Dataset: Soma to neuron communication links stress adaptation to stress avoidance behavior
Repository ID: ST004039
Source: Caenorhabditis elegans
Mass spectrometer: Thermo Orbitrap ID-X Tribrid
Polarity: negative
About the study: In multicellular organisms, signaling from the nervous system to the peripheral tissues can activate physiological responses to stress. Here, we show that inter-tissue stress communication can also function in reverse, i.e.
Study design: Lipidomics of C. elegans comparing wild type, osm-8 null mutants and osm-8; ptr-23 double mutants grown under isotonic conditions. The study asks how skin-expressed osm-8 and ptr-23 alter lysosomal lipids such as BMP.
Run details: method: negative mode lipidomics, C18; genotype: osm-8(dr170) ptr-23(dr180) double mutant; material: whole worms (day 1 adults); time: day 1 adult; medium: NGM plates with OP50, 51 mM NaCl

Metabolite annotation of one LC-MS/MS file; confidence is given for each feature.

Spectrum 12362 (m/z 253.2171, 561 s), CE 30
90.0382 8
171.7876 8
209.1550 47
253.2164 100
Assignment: Ion formula C16H29O2-; adduct and structure open. May be an in-source fragment.
Peak assignments: 209.1550 C13H21O2- (loss of C3H8) | 253.2164 C16H29O2- precursor

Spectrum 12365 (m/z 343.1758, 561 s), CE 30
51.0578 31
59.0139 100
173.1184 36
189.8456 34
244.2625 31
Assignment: Ion formula C17H27O7-; adduct and structure open.
Peak assignments: 59.0139 C2H3O2- | 173.1184 C9H17O3-

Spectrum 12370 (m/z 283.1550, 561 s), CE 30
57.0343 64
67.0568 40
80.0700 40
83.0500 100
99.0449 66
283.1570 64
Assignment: Ion formula C15H23O5-; adduct and structure open.
Peak assignments: 57.0343 C3H5O- | 83.0500 C5H7O- | 99.0449 C5H7O2- | 283.1570 C15H23O5- precursor

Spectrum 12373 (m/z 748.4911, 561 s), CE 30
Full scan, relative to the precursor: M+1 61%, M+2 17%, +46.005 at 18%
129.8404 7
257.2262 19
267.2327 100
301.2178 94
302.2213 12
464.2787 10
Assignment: Ion C42H71NO8P-, likely [M-H]- of C42H72NO8P; structure open. Likely class: Glycerophospholipids.
Peak assignments: 267.2327 C17H31O2- | 301.2178 C20H29O2- | 464.2787 C22H43NO7P-

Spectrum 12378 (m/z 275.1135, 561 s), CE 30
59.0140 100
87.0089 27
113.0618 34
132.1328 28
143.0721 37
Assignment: Ion formula C12H19O7-; adduct and structure open.
Peak assignments: 59.0140 C2H3O2- | 87.0089 C3H3O3- | 113.0618 C6H9O2- | 143.0721 C7H11O3-

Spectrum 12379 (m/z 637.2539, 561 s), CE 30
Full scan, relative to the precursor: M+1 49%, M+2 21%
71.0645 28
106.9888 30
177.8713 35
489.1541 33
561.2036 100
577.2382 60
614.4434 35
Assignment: Unknown.

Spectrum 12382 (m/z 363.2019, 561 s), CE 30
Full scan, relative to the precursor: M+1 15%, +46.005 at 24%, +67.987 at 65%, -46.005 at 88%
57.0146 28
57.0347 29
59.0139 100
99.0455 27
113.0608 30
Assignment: Ion formula C17H31O8-; adduct and structure open.
Peak assignments: 57.0347 C3H5O- | 59.0139 C2H3O2- | 99.0455 C5H7O2- | 113.0608 C6H9O2-

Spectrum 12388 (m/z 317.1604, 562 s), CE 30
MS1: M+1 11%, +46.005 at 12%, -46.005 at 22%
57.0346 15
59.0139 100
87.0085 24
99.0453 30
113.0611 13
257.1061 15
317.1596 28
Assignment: Ion formula C15H25O7-; adduct and structure open.
Peak assignments: 57.0346 C3H5O- | 59.0139 C2H3O2- | 87.0085 C3H3O3- | 99.0453 C5H7O2- | 113.0611 C6H9O2- | 317.1596 C15H25O7- precursor

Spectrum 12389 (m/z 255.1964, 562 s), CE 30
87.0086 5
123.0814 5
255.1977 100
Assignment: Ion formula C15H27O3-; adduct and structure open.
Peak assignments: 87.0086 C3H3O3- | 123.0814 C8H11O- | 255.1977 C15H27O3- precursor

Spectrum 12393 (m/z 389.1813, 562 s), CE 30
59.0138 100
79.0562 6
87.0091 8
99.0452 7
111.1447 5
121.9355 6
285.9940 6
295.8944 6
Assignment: Ion formula C18H29O9-; adduct and structure open.
Peak assignments: 59.0138 C2H3O2- | 79.0562 C6H7- | 87.0091 C3H3O3- | 99.0452 C5H7O2-

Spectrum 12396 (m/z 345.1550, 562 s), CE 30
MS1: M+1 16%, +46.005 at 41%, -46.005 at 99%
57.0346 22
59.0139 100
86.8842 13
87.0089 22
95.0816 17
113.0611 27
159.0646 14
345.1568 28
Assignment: Ion formula C16H25O8-; adduct and structure open.
Peak assignments: 57.0346 C3H5O- | 59.0139 C2H3O2- | 87.0089 C3H3O3- | 113.0611 C6H9O2- | 345.1568 C16H25O8- precursor

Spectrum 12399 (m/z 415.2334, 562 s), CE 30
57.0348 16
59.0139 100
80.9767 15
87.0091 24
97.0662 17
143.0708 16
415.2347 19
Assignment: Ion formula C21H35O8-; adduct and structure open.
Peak assignments: 57.0348 C3H5O- | 59.0139 C2H3O2- | 87.0091 C3H3O3- | 97.0662 C6H9O- | 143.0708 C7H11O3- | 415.2347 C21H35O8- precursor

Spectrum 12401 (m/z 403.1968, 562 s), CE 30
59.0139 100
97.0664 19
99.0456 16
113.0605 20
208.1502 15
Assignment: Ion formula C19H31O9-; adduct and structure open.
Peak assignments: 59.0139 C2H3O2- | 97.0664 C6H9O- | 99.0456 C5H7O2- | 113.0605 C6H9O2-

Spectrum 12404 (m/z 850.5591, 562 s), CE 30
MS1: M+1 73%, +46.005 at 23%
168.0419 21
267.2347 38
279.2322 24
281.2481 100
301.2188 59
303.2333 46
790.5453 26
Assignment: Ion C47H81NO10P-, likely [M+HCOO]- of C46H80NO8P; structure open.
Peak assignments: 168.0419 C8H8O4-• | 279.2322 C18H31O2- | 281.2481 C18H33O2- | 303.2333 C20H31O2-

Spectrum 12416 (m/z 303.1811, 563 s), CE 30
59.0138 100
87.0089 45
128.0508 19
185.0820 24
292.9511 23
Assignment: Ion formula C15H27O6-; adduct and structure open.
Peak assignments: 59.0138 C2H3O2- | 87.0089 C3H3O3- | 185.0820 C9H13O4-

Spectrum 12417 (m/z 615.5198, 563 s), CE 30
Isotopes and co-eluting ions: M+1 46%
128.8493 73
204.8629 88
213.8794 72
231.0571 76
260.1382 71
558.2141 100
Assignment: No confident match or formula.

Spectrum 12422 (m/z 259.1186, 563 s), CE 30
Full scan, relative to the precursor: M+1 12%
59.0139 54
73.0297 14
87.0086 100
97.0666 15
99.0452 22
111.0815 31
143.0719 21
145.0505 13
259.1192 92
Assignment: Tentative composition C12H19O6-.
Peak assignments: 59.0139 C2H3O2- | 73.0297 C3H5O2- | 87.0086 C3H3O3- | 97.0666 C6H9O- | 99.0452 C5H7O2- | 111.0815 C7H11O- | 143.0719 C7H11O3- | 145.0505 C6H9O4- | 259.1192 C12H19O6- precursor

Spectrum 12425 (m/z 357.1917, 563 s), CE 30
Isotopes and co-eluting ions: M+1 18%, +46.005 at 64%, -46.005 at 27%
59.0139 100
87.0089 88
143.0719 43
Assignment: Ion formula C18H29O7-; adduct and structure open.
Peak assignments: 59.0139 C2H3O2- | 87.0089 C3H3O3- | 143.0719 C7H11O3-

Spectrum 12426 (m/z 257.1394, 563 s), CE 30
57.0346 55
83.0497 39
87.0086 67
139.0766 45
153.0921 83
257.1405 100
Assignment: Ion formula C13H21O5-; adduct and structure open.
Peak assignments: 57.0346 C3H5O- | 83.0497 C5H7O- | 87.0086 C3H3O3- | 139.0766 C8H11O2- | 153.0921 C9H13O2- | 257.1405 C13H21O5- precursor

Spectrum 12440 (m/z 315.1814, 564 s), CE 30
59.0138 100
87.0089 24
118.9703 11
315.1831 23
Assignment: Ion formula C16H27O6-; adduct and structure open.
Peak assignments: 59.0138 C2H3O2- | 87.0089 C3H3O3- | 315.1831 C16H27O6- precursor

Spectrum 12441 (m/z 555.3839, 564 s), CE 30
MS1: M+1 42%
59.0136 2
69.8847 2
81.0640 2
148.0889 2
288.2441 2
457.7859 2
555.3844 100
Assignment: Not annotated.

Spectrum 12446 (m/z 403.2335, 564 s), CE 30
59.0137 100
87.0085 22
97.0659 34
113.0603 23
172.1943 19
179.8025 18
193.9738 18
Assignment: Ion formula C20H35O8-; adduct and structure open.
Peak assignments: 59.0137 C2H3O2- | 87.0085 C3H3O3- | 97.0659 C6H9O- | 113.0603 C6H9O2-
